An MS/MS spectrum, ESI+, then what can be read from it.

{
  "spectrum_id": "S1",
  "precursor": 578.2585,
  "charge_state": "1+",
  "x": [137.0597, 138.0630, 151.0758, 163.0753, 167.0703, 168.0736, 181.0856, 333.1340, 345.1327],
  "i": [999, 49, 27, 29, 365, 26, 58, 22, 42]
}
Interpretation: No annotation. RT 148 s.

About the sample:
Source given for the study: environmental samples
Acquired on: Q Exactive
Study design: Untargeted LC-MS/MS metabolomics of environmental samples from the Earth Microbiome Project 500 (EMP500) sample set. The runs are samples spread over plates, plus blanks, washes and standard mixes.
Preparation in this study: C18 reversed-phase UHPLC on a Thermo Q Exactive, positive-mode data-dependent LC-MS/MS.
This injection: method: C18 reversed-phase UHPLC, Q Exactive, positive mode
Study: EMP 500 Metabolomics
